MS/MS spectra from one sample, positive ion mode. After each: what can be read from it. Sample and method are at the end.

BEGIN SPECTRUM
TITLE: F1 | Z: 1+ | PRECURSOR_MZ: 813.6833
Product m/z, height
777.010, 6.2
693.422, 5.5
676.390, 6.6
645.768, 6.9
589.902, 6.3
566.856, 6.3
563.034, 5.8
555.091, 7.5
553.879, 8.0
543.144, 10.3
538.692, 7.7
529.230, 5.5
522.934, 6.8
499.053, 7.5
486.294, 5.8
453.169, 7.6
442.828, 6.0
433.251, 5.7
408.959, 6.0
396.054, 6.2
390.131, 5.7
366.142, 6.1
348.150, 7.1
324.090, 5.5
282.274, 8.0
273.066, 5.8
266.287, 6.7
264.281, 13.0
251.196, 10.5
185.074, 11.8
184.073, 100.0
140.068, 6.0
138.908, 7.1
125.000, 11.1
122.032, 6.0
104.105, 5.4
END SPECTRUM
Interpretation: [M+H]+ of SM 42:2;O2, C47H93N2O6P (rule-based lipid annotation). RT 14.3 min.
Peak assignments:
  104.105 = C5H14NO+
  184.073 = C5H15NO4P+
  266.287 = C18H36N+

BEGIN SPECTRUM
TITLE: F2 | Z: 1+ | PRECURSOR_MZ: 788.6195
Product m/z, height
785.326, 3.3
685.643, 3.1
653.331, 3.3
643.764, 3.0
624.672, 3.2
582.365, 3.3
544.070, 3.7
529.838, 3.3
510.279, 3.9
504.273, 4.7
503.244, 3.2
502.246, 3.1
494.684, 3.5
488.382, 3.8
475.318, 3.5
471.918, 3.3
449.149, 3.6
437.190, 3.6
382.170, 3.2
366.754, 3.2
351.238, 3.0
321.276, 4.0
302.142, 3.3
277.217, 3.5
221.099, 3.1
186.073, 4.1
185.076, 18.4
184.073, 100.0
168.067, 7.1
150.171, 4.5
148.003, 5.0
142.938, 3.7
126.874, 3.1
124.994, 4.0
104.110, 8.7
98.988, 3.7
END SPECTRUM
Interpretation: [M+H]+ of PC 36:1, C44H86NO8P (rule-based lipid annotation). RT 7.0 min.
Peak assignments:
  168.067 = C8H10NO3+
  184.073 = C5H15NO4P+

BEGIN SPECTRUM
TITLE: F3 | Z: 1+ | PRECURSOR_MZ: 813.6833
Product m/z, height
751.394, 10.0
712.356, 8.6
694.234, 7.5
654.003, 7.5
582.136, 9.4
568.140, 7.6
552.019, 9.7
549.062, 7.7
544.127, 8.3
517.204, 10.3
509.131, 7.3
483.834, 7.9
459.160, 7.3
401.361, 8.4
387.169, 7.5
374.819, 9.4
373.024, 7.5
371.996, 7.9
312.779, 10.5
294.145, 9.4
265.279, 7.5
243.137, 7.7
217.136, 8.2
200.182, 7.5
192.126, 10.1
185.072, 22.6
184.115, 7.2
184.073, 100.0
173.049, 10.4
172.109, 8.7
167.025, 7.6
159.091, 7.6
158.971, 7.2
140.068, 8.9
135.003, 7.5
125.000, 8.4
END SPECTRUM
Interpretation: Fragments are those of a sphingomyelin. Mass fits SM 42:2;O2, C47H93N2O6P, as [M+H]+. RT 18.2 min.
Peak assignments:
  159.091 = C10H11N2+
  184.073 = C5H15NO4P+
  294.145 = C12H25NO5P+

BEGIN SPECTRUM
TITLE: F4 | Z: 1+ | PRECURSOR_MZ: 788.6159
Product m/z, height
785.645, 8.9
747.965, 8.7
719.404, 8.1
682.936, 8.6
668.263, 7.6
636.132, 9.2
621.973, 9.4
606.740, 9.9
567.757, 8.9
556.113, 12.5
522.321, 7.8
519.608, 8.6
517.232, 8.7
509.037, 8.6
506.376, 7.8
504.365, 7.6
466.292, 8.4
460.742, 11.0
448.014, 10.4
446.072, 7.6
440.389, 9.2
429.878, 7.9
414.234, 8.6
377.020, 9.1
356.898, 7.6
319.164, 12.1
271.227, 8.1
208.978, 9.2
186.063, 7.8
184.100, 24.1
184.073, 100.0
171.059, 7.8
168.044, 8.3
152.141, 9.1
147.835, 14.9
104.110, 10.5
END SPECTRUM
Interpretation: phosphatidylcholine; PC 36:1; C44H86NO8P; [M+H]+. RT 7.6 min.
Peak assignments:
  184.073 = C5H15NO4P+
  271.227 = C16H31O3+
  466.292 = C22H45NO7P+
  522.321 = C25H49NO8P+

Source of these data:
Organism: Homo sapiens
MS platform: maXis
Study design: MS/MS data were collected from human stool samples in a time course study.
Method: maXis instrument, MS/MS
Material: stool
Study: Human Stool Study from Human Stool
Repository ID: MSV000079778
